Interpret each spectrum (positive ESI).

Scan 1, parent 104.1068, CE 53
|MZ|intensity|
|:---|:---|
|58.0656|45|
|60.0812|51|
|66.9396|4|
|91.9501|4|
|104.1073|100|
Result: The ion is C5H14NO+. Confidence 1.00. RT = 0.4 min.
Assigned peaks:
  104.1073: C5H14NO+ (precursor)
  60.0812: C3H10N+ (loss of C2H4O)
  58.0656: C3H8N+ (loss of C2H6O)

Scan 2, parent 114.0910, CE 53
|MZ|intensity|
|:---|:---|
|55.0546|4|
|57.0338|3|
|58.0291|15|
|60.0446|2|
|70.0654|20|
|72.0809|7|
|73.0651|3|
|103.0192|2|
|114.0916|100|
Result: The ion is C6H12NO+. Confidence 0.99. RT = 1.1 min.
Assigned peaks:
  114.0916: C6H12NO+ (precursor)
  73.0651: C4H9O+ (loss of C2H3N)
  72.0809: C4H10N+ (loss of C2H2O)
  70.0654: C4H8N+ (loss of C2H4O)
  60.0446: C2H6NO+ (loss of C4H6)
  58.0291: C2H4NO+ (loss of C4H8)
  57.0338: C3H5O+ (loss of C3H7N)
  55.0546: C4H7+ (loss of C2H5NO)

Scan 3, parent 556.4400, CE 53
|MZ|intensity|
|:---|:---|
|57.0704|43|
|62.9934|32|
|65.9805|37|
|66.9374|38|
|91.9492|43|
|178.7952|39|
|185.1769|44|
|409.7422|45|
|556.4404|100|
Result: Unknown. RT = 1.0 min

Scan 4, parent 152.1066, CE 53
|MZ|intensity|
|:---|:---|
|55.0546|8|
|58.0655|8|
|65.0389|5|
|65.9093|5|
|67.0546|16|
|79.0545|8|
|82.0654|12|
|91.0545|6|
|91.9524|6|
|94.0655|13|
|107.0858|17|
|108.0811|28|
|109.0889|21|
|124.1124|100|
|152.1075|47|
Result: The ion is C9H14NO+. Confidence 0.99. RT = 1.1 min.
Assigned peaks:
  152.1075: C9H14NO+ (precursor)
  124.1124: C8H14N+ (loss of CO)
  108.0811: C7H10N+ (loss of C2H4O)
  107.0858: C8H11+ (loss of CH3NO)
  94.0655: C6H8N+ (loss of C3H6O)
  91.0545: C7H7+ (loss of C2H7NO)
  82.0654: C5H8N+ (loss of C4H6O)
  79.0545: C6H7+ (loss of C3H7NO)
  67.0546: C5H7+ (loss of C4H7NO)
  65.0389: C5H5+ (loss of C4H9NO)
  58.0655: C3H8N+ (loss of C6H6O)
  55.0546: C4H7+ (loss of C5H7NO)

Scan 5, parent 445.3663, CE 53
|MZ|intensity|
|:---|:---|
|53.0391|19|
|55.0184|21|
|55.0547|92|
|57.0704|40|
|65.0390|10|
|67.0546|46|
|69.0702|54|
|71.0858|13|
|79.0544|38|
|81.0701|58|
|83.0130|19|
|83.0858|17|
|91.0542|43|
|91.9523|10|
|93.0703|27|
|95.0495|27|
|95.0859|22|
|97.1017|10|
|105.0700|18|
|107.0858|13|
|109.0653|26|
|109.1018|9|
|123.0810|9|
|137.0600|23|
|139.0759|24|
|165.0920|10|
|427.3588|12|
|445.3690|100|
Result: The ion is C29H49O3+. Confidence 0.98. RT = 0.9 min.
Assigned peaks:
  445.3690: C29H49O3+ (precursor)
  427.3588: C29H47O2+ (loss of H2O)
  165.0920: C10H13O2+
  139.0759: C8H11O2+
  137.0600: C8H9O2+
  123.0810: C8H11O+
  109.1018: C8H13+
  109.0653: C7H9O+
  107.0858: C8H11+
  105.0700: C8H9+
  97.1017: C7H13+
  95.0859: C7H11+
  95.0495: C6H7O+
  93.0703: C7H9+
  91.0542: C7H7+
  83.0858: C6H11+
  83.0130: C4H3O2+
  81.0701: C6H9+
  79.0544: C6H7+
  71.0858: C5H11+
  69.0702: C5H9+
  67.0546: C5H7+
  65.0390: C5H5+
  57.0704: C4H9+
  55.0547: C4H7+
  55.0184: C3H3O+
  53.0391: C4H5+

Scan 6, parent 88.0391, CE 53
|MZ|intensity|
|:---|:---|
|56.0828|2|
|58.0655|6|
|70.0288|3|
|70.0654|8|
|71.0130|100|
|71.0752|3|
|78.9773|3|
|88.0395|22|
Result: The ion is C3H6NO2+. Confidence 1.00. RT = 0.5 min.
Assigned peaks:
  88.0395: C3H6NO2+ (precursor)
  71.0130: C3H3O2+ (loss of NH3)

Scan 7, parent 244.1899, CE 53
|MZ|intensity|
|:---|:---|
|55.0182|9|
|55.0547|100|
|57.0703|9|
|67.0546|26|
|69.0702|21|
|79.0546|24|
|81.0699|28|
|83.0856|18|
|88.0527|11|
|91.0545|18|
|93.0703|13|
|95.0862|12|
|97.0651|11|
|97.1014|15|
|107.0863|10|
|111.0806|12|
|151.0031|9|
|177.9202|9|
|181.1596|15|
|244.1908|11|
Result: The ion is C13H26NO3+. Confidence 1.00. RT = 0.9 min.
Assigned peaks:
  244.1908: C13H26NO3+ (precursor)
  181.1596: C12H21O+ (loss of CH5NO2)
  111.0806: C7H11O+
  107.0863: C8H11+
  97.1014: C7H13+
  97.0651: C6H9O+
  95.0862: C7H11+
  93.0703: C7H9+
  91.0545: C7H7+
  83.0856: C6H11+
  81.0699: C6H9+
  79.0546: C6H7+
  69.0702: C5H9+
  67.0546: C5H7+
  57.0703: C4H9+
  55.0547: C4H7+
  55.0182: C3H3O+

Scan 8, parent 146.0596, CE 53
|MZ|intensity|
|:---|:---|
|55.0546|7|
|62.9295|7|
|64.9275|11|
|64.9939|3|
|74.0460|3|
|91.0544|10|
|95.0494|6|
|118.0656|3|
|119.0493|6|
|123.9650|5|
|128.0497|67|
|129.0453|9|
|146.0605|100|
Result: The ion is C9H8NO+. May be an in-source fragment. Confidence 1.00. RT = 1.1 min.
Assigned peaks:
  146.0605: C9H8NO+ (precursor)
  128.0497: C9H6N+ (loss of H2O)
  119.0493: C8H7O+ (loss of HCN)
  118.0656: C8H8N+ (loss of CO)
  91.0544: C7H7+ (loss of C2HNO)

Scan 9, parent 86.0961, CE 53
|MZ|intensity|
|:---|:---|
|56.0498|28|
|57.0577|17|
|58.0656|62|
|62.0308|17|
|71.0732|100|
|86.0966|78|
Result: The ion is C5H12N+. Class: Organonitrogen compounds. Confidence 1.00. RT = 0.6 min.
Assigned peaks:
  86.0966: C5H12N+ (precursor)
  58.0656: C3H8N+ (loss of C2H4)
  56.0498: C3H6N+ (loss of C2H6)

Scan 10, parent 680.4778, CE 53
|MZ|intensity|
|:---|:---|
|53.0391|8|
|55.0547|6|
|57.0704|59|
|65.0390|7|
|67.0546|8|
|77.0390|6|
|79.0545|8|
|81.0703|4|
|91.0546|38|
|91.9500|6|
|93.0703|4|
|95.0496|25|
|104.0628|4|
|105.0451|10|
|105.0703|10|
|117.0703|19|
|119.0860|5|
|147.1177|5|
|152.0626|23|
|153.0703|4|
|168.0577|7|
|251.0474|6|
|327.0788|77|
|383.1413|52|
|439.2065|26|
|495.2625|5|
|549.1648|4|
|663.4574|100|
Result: The ion is C42H67NO4P+. Confidence 0.92. RT = 0.9 min.
Assigned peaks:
  663.4574: C42H64O4P+ (loss of NH3)
  383.1413: C22H24O4P+
  327.0788: C18H16O4P+
  251.0474: C12H12O4P+
  153.0703: C12H9+
  147.1177: C11H15+
  119.0860: C9H11+
  117.0703: C9H9+
  105.0703: C8H9+
  95.0496: C6H7O+
  93.0703: C7H9+
  91.0546: C7H7+
  81.0703: C6H9+
  79.0545: C6H7+
  77.0390: C6H5+
  67.0546: C5H7+
  65.0390: C5H5+
  57.0704: C4H9+
  55.0547: C4H7+
  53.0391: C4H5+

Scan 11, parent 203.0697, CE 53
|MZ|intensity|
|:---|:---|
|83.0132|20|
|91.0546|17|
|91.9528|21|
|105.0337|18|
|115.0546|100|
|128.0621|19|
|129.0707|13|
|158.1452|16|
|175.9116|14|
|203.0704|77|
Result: The ion is C12H11O3+. Confidence 1.00. RT = 0.8 min.
Assigned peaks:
  203.0704: C12H11O3+ (precursor)
  129.0707: C10H9+ (loss of C2H2O3)
  128.0621: C10H8+•
  115.0546: C9H7+ (loss of C3H4O3)
  105.0337: C7H5O+ (loss of C5H6O2)
  91.0546: C7H7+
  83.0132: C4H3O2+

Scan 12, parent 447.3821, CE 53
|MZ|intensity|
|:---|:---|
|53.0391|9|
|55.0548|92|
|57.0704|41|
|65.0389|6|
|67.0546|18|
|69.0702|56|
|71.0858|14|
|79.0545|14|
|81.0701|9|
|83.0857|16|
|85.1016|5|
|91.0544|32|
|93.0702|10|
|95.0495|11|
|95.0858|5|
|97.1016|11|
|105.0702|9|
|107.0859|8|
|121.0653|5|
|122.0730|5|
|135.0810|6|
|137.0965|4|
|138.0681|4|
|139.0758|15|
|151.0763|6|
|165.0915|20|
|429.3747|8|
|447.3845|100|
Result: The ion is C29H51O3+. Confidence 1.00. RT = 0.9 min.
Assigned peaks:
  447.3845: C29H51O3+ (precursor)
  429.3747: C29H49O2+ (loss of H2O)
  165.0915: C10H13O2+
  151.0763: C9H11O2+
  139.0758: C8H11O2+
  137.0965: C9H13O+
  135.0810: C9H11O+
  121.0653: C8H9O+
  107.0859: C8H11+
  105.0702: C8H9+
  97.1016: C7H13+
  95.0858: C7H11+
  95.0495: C6H7O+
  93.0702: C7H9+
  91.0544: C7H7+
  85.1016: C6H13+
  83.0857: C6H11+
  81.0701: C6H9+
  79.0545: C6H7+
  71.0858: C5H11+
  69.0702: C5H9+
  67.0546: C5H7+
  65.0389: C5H5+
  57.0704: C4H9+
  55.0548: C4H7+
  53.0391: C4H5+

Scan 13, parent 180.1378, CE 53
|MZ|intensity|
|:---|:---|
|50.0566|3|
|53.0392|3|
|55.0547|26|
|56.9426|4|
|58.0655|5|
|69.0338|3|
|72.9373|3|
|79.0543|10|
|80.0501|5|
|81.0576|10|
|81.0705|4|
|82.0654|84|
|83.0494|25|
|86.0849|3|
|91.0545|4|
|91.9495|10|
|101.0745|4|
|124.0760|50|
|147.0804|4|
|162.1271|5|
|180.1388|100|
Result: The ion is C11H18NO+. Confidence 1.00. RT = 1.0 min.
Assigned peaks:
  180.1388: C11H18NO+ (precursor)
  124.0760: C7H10NO+ (loss of C4H8)
  91.0545: C7H7+ (loss of C4H11NO)
  83.0494: C5H7O+ (loss of C6H11N)
  82.0654: C5H8N+ (loss of C6H10O)
  81.0705: C6H9+ (loss of C5H9NO)
  80.0501: C5H6N+
  79.0543: C6H7+
  69.0338: C4H5O+
  58.0655: C3H8N+
  55.0547: C4H7+

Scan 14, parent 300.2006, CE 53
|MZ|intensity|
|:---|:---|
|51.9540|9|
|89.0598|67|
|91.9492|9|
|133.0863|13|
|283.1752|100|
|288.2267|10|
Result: Hexaethylene glycol, OCCOCCOCCOCCOCCOCCO; C12H26O7, [M+NH4]+. No standard was run. Confidence 0.91. RT = 1.1 min.
Assigned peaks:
  283.1752: C12H27O7+ (loss of NH3)
  133.0863: C6H13O3+ from *CCOCCOCCO
  89.0598: C4H9O2+ from *CCOCCO
Chance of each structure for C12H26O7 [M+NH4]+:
  Hexaethylene glycol, OCCOCCOCCOCCOCCOCCO, p=0.91
  none of these, p=0.09

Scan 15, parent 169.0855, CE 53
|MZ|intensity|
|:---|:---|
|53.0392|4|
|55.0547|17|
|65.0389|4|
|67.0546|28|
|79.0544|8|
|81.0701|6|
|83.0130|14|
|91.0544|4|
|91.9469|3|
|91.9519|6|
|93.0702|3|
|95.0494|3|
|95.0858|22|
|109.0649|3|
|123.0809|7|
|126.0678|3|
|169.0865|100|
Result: Likely formula C9H12O3 ([M+H]+, ion C9H13O3+). Confidence 0.94. RT = 1.0 min.
Assigned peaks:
  169.0865: C9H13O3+ (precursor)
  123.0809: C8H11O+ (loss of CH2O2)
  109.0649: C7H9O+ (loss of C2H4O2)
  95.0858: C7H11+ (loss of C2H2O3)
  95.0494: C6H7O+ (loss of C3H6O2)
  93.0702: C7H9+ (loss of C2H4O3)
  91.0544: C7H7+ (loss of C2H6O3)
  83.0130: C4H3O2+ (loss of C5H10O)
  81.0701: C6H9+ (loss of C3H4O3)
  79.0544: C6H7+ (loss of C3H6O3)
  67.0546: C5H7+
  65.0389: C5H5+
  55.0547: C4H7+
  53.0392: C4H5+
Chance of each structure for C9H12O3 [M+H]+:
  CCc1oc(=O)c(C)c(O)c1C, p=0.18
  Germicidin D, Cc1c(O)cc(C(C)C)oc1=O, p=0.04
  none of these, p=0.78

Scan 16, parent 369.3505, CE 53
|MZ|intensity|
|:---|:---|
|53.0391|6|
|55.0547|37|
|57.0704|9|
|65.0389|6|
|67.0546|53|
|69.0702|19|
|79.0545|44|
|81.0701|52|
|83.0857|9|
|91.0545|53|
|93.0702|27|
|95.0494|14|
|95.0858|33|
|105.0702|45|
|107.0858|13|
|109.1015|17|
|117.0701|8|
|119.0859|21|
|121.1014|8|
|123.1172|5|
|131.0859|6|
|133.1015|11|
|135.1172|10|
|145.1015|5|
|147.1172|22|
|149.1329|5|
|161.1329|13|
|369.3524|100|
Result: The ion is C27H45+. Confidence 0.98. RT = 0.9 min.
Assigned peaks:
  369.3524: C27H45+ (precursor)
  161.1329: C12H17+
  149.1329: C11H17+
  147.1172: C11H15+
  145.1015: C11H13+
  135.1172: C10H15+
  133.1015: C10H13+
  131.0859: C10H11+
  123.1172: C9H15+
  121.1014: C9H13+
  119.0859: C9H11+
  117.0701: C9H9+
  109.1015: C8H13+
  107.0858: C8H11+
  105.0702: C8H9+
  95.0858: C7H11+
  93.0702: C7H9+
  91.0545: C7H7+
  83.0857: C6H11+
  81.0701: C6H9+
  79.0545: C6H7+
  69.0702: C5H9+
  67.0546: C5H7+
  65.0389: C5H5+
  57.0704: C4H9+
  55.0547: C4H7+
  53.0391: C4H5+

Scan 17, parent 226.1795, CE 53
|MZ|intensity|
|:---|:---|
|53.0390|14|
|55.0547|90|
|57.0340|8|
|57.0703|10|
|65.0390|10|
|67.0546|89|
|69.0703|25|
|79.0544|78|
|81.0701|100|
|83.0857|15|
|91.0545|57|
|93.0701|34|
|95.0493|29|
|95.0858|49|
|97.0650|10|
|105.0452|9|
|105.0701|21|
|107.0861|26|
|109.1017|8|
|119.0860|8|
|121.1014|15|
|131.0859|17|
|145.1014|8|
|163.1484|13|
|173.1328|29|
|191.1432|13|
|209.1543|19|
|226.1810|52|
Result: The ion is C13H24NO2+. Confidence 1.00. RT = 0.9 min.
Assigned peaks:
  226.1810: C13H24NO2+ (precursor)
  209.1543: C13H21O2+ (loss of NH3)
  191.1432: C13H19O+ (loss of H2O + NH3)
  173.1328: C13H17+ (loss of 2 H2O + NH3)
  163.1484: C12H19+ (loss of CH5NO2)
  145.1014: C11H13+ (loss of C2H11NO2)
  131.0859: C10H11+ (loss of C3H13NO2)
  121.1014: C9H13+
  119.0860: C9H11+
  109.1017: C8H13+
  107.0861: C8H11+
  105.0701: C8H9+
  97.0650: C6H9O+
  95.0858: C7H11+
  95.0493: C6H7O+
  93.0701: C7H9+
  91.0545: C7H7+
  83.0857: C6H11+
  81.0701: C6H9+
  79.0544: C6H7+
  69.0703: C5H9+
  67.0546: C5H7+
  65.0390: C5H5+
  57.0703: C4H9+
  57.0340: C3H5O+
  55.0547: C4H7+
  53.0390: C4H5+

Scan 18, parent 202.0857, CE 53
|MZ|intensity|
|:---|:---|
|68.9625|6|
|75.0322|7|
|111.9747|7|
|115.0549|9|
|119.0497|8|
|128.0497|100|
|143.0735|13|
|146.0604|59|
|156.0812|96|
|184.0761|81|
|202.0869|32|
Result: Level 4: C12H11NO2 | [M+H]+. RT = 1.1 min.
Assigned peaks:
  202.0869: C12H12NO2+ (precursor)
  184.0761: C12H10NO+ (loss of H2O)
  156.0812: C11H10N+ (loss of CH2O2)
  146.0604: C9H8NO+ (loss of C3H4O)
  143.0735: C10H9N+•
  128.0497: C9H6N+ (loss of C3H6O2)
  119.0497: C8H7O+ (loss of C4H5NO)
  115.0549: C9H7+ (loss of C3H5NO2)

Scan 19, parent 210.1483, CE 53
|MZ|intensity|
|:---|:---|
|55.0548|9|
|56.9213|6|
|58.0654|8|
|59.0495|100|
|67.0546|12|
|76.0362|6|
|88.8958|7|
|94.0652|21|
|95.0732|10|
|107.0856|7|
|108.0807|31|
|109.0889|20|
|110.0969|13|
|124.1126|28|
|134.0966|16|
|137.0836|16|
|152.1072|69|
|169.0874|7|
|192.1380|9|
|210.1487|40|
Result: The ion is C12H20NO2+. Confidence 0.99. RT = 1.1 min.
Assigned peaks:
  210.1487: C12H20NO2+ (precursor)
  192.1380: C12H18NO+ (loss of H2O)
  152.1072: C9H14NO+ (loss of C3H6O)
  137.0836: C8H11NO+•
  134.0966: C9H12N+ (loss of C3H8O2)
  124.1126: C8H14N+ (loss of C4H6O2)
  110.0969: C7H12N+
  108.0807: C7H10N+
  107.0856: C8H11+
  94.0652: C6H8N+
  67.0546: C5H7+
  59.0495: C3H7O+
  58.0654: C3H8N+
  55.0548: C4H7+

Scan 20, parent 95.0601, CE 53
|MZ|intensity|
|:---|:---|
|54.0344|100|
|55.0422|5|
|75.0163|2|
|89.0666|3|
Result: The ion is C5H7N2+. Confidence 0.98. RT = 0.8 min.
Assigned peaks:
  54.0344: C3H4N+ (loss of C2H3N)

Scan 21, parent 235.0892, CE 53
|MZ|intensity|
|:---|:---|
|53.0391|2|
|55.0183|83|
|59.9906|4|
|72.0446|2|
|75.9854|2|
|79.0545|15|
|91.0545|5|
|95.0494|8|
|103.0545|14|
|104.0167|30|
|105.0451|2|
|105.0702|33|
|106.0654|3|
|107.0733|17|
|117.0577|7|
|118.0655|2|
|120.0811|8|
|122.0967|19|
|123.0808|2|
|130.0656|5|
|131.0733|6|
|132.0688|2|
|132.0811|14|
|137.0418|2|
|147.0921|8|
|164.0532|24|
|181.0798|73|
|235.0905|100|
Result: Likely formula C12H14N2OS ([M+H]+, ion C12H15N2OS+). Confidence 0.94. RT = 0.9 min.
Assigned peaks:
  235.0905: C12H15N2OS+ (precursor)
  181.0798: C9H13N2S+ (loss of C3H2O)
  164.0532: C9H10NS+ (loss of C3H5NO)
  147.0921: C9H11N2+ (loss of C3H4OS)
  132.0811: C9H10N+
  130.0656: C9H8N+
  122.0967: C8H12N+
  120.0811: C8H10N+
  107.0733: C7H9N+•
  105.0702: C8H9+
  104.0167: C3H6NOS+
  103.0545: C8H7+
  95.0494: C6H7O+
  91.0545: C7H7+
  79.0545: C6H7+
  59.9906: CH2NS+
  55.0183: C3H3O+
Chance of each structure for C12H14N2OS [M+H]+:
  2-(2,6-dimethylphenyl)imino-1,3-thiazinan-4-one, Cc1cccc(C)c1N=C1NC(=O)CCS1, p=0.49
  2-(2,4-dimethylphenyl)imino-1,3-thiazinan-4-one, Cc1ccc(N=C2NC(=O)CCS2)c(C)c1, p=0.13
  none of these, p=0.38

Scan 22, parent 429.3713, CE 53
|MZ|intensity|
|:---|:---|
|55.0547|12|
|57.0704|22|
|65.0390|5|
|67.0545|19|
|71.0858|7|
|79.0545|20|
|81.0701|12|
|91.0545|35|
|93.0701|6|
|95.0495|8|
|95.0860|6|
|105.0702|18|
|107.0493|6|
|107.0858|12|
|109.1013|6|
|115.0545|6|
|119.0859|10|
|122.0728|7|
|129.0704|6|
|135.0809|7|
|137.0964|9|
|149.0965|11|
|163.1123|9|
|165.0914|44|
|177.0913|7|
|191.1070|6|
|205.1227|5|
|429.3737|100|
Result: The ion is C29H49O2+. Confidence 0.97. RT = 1.1 min.
Assigned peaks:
  429.3737: C29H49O2+ (precursor)
  205.1227: C13H17O2+
  191.1070: C12H15O2+
  177.0913: C11H13O2+
  165.0914: C10H13O2+
  163.1123: C11H15O+
  149.0965: C10H13O+
  137.0964: C9H13O+
  135.0809: C9H11O+
  129.0704: C10H9+
  122.0728: C8H10O+•
  119.0859: C9H11+
  115.0545: C9H7+
  109.1013: C8H13+
  107.0858: C8H11+
  107.0493: C7H7O+
  105.0702: C8H9+
  95.0860: C7H11+
  95.0495: C6H7O+
  93.0701: C7H9+
  91.0545: C7H7+
  81.0701: C6H9+
  79.0545: C6H7+
  71.0858: C5H11+
  67.0545: C5H7+
  65.0390: C5H5+
  57.0704: C4H9+
  55.0547: C4H7+

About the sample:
Source: Rattus norvegicus
Mass spectrometer: Thermo Q Exactive Orbitrap
Health: control (group housed)
Material: serum
Time: 3 weeks treatment
Dose: 15 mg/kg/day
Treatment: fluoxetine
Sample: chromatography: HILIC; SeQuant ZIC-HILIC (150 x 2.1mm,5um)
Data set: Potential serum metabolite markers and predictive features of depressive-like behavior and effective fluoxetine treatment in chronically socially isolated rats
